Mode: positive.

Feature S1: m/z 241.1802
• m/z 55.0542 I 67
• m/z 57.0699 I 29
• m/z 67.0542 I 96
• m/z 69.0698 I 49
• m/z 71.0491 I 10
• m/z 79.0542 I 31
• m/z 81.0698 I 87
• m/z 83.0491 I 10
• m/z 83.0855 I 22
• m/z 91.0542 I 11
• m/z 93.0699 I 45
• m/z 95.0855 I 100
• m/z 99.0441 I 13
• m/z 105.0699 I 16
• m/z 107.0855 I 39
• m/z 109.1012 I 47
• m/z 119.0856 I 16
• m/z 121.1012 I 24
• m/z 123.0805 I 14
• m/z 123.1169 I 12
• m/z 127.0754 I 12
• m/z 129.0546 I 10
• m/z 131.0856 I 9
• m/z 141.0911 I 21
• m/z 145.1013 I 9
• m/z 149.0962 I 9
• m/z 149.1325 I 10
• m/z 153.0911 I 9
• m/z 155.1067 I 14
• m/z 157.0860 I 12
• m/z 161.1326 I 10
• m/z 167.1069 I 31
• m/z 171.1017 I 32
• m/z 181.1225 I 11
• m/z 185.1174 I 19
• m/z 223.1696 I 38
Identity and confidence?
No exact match. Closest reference: 12-Hydroxy lauric acid, O=C(O)CCCCCCCCCCCO ([M+H-H2O]+ 199.1693), shifted by +42.0106 (+C2H2O). Ion formula C14H25O3+. The link is tentative. Retention 8.4 min.
Annotated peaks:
  55.0542 C4H7+
  57.0699 C4H9+
  67.0542 C5H7+
  69.0698 C5H9+
  71.0491 C4H7O+
  79.0542 C6H7+
  81.0698 C6H9+
  83.0491 C5H7O+
  83.0855 C6H11+
  91.0542 C7H7+
  93.0699 C7H9+
  95.0855 C7H11+
  99.0441 C5H7O2+
  105.0699 C8H9+
  107.0855 C8H11+
  109.1012 C8H13+
  121.1012 C9H13+
  123.0805 C8H11O+
  123.1169 C9H15+
  127.0754 C7H11O2+
  141.0911 C8H13O2+
  153.0911 C9H13O2+
  157.0860 C8H13O3+
  167.1069 C10H15O2+
  171.1017 C9H15O3+
  181.1225 C11H17O2+
  185.1174 C10H17O3+
  223.1696 C14H23O2+

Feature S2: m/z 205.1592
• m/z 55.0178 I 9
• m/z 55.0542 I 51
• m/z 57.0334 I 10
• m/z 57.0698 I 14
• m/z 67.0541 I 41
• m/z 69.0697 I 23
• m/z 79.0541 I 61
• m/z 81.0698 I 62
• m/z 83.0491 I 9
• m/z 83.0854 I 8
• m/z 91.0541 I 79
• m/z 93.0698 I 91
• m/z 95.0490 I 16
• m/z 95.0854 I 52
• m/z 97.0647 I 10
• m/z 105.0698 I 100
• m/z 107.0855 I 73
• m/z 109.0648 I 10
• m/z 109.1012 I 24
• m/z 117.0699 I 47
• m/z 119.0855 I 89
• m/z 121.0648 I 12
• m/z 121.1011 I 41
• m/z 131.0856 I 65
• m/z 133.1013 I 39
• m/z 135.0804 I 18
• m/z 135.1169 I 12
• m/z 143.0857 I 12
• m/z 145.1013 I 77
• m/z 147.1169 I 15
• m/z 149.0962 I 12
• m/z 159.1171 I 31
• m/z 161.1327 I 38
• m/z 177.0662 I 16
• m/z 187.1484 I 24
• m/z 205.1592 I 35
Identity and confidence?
The ion is C14H21O+. Retention 8.4 min.
Annotated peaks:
  55.0178 C3H3O+
  55.0542 C4H7+
  57.0334 C3H5O+
  57.0698 C4H9+
  67.0541 C5H7+
  69.0697 C5H9+
  79.0541 C6H7+
  81.0698 C6H9+
  83.0491 C5H7O+
  83.0854 C6H11+
  91.0541 C7H7+
  93.0698 C7H9+
  95.0490 C6H7O+
  95.0854 C7H11+
  97.0647 C6H9O+
  105.0698 C8H9+
  107.0855 C8H11+
  109.0648 C7H9O+
  109.1012 C8H13+
  117.0699 C9H9+
  119.0855 C9H11+
  121.0648 C8H9O+
  121.1011 C9H13+
  131.0856 C10H11+
  133.1013 C10H13+
  135.0804 C9H11O+
  135.1169 C10H15+
  143.0857 C11H11+
  145.1013 C11H13+
  147.1169 C11H15+
  149.0962 C10H13O+
  159.1171 C12H15+
  161.1327 C12H17+
  187.1484 C14H19+
  205.1592 C14H21O+ precursor

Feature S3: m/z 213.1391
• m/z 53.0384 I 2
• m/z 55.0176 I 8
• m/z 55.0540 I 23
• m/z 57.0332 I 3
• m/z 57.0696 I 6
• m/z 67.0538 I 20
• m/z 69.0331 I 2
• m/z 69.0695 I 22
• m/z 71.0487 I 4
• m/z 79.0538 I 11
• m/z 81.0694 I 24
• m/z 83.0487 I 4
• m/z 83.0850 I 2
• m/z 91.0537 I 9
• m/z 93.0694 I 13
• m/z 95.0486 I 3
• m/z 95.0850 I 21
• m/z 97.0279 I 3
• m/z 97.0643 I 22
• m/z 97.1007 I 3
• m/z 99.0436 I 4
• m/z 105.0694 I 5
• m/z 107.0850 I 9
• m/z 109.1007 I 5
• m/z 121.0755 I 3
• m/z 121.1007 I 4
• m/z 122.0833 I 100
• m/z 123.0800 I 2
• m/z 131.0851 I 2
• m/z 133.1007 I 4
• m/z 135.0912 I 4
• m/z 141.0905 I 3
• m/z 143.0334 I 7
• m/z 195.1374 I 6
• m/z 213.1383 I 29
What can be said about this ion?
Likely formula C14H16N2 ([M+H]+, ion C14H17N2+). Retention 8.4 min.
Annotated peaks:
  55.0540 C4H7+
  57.0696 C4H9+
  67.0538 C5H7+
  69.0695 C5H9+
  79.0538 C6H7+
  81.0694 C6H9+
  91.0537 C7H7+
  93.0694 C7H9+
  95.0850 C7H11+
  105.0694 C8H9+
  107.0850 C8H11+
  109.1007 C8H13+
  121.1007 C9H13+
  122.0833 C7H10N2+•
  133.1007 C10H13+
  135.0912 C8H11N2+
  213.1383 C14H17N2+ precursor

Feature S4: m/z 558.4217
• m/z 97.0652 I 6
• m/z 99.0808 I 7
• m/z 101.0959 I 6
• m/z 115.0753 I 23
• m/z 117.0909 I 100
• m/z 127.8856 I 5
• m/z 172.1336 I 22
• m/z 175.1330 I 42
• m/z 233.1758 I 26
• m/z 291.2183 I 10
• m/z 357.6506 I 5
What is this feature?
The ion is C27H60NO10+. Likely class: Organooxygen compounds. Retention 8.4 min.
Annotated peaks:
  97.0652 C6H9O+
  99.0808 C6H11O+
  101.0959 C6H13O+
  115.0753 C6H11O2+
  117.0909 C6H13O2+
  172.1336 C9H18NO2+
  175.1330 C9H19O3+

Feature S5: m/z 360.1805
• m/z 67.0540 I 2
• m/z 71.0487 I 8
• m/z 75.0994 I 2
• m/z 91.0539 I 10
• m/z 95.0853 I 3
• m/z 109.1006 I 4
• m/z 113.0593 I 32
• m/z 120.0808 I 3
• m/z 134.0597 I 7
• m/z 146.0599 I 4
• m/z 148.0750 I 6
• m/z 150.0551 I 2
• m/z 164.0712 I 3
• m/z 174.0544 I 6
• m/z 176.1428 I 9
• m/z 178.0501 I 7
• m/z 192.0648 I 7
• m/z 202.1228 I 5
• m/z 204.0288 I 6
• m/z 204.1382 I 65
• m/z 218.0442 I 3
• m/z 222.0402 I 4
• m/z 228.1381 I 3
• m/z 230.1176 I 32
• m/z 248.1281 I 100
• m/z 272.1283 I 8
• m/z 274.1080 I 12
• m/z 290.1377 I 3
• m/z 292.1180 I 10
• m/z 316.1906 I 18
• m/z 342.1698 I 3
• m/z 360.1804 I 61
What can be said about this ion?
Likely formula C20H25NO5 ([M+H]+, ion C20H26NO5+). Retention 8.4 min.
Annotated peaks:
  71.0487 C4H7O+
  91.0539 C7H7+
  113.0593 C6H9O2+
  134.0597 C8H8NO+
  146.0599 C9H8NO+
  148.0750 C9H10NO+
  174.0544 C10H8NO2+
  176.1428 C12H18N+
  178.0501 C9H8NO3+
  192.0648 C10H10NO3+
  202.1228 C13H16NO+
  204.0288 C10H6NO4+
  204.1382 C13H18NO+
  222.0402 C10H8NO5+
  230.1176 C14H16NO2+
  248.1281 C14H18NO3+
  272.1283 C16H18NO3+
  274.1080 C15H16NO4+
  292.1180 C15H18NO5+
  316.1906 C19H26NO3+
  360.1804 C20H26NO5+ precursor

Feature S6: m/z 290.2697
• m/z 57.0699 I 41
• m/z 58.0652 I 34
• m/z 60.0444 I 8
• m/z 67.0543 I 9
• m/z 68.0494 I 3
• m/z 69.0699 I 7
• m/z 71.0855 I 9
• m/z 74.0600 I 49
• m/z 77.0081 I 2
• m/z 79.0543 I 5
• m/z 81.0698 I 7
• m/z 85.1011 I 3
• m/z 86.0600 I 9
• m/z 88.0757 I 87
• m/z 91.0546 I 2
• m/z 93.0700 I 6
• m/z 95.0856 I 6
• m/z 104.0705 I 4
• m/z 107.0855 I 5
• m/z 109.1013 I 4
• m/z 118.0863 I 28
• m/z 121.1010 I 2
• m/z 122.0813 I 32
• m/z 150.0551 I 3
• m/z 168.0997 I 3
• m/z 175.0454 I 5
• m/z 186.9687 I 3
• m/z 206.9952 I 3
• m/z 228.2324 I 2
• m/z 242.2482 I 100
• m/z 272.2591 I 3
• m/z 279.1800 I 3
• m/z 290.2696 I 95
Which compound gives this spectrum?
The ion is C16H36NO3+. Likely class: Organonitrogen compounds. Retention 8.4 min.
Annotated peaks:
  57.0699 C4H9+
  58.0652 C3H8N+
  60.0444 C2H6NO+
  67.0543 C5H7+
  69.0699 C5H9+
  71.0855 C5H11+
  74.0600 C3H8NO+
  79.0543 C6H7+
  81.0698 C6H9+
  86.0600 C4H8NO+
  88.0757 C4H10NO+
  93.0700 C7H9+
  95.0856 C7H11+
  107.0855 C8H11+
  118.0863 C5H12NO2+
  122.0813 C4H12NO3+
  242.2482 C15H32NO+
  290.2696 C16H36NO3+ precursor

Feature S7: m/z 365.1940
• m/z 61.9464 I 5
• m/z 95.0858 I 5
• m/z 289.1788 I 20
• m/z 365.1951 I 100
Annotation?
The ion is C18H30NaO6+. Retention 8.5 min.
Annotated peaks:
  95.0858 C7H11+
  289.1788 C18H25O3+
  365.1951 C18H30NaO6+ precursor

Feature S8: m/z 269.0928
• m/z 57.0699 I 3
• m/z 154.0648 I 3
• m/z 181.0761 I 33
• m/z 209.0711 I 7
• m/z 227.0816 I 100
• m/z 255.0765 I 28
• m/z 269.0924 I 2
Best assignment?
The ion is C15H13N2O3+. Likely class: Harmala alkaloids. Retention 8.5 min.
Annotated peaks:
  181.0761 C12H9N2+
  209.0711 C13H9N2O+
  227.0816 C13H11N2O2+
  255.0765 C14H11N2O3+
  269.0924 C15H13N2O3+ precursor

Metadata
Source: Streptomyces coelicolor
Instrument: Orbitrap ID-X
Extract: ethyl acetate
Method: Orbitrap ID-X LC-MS/MS
Study: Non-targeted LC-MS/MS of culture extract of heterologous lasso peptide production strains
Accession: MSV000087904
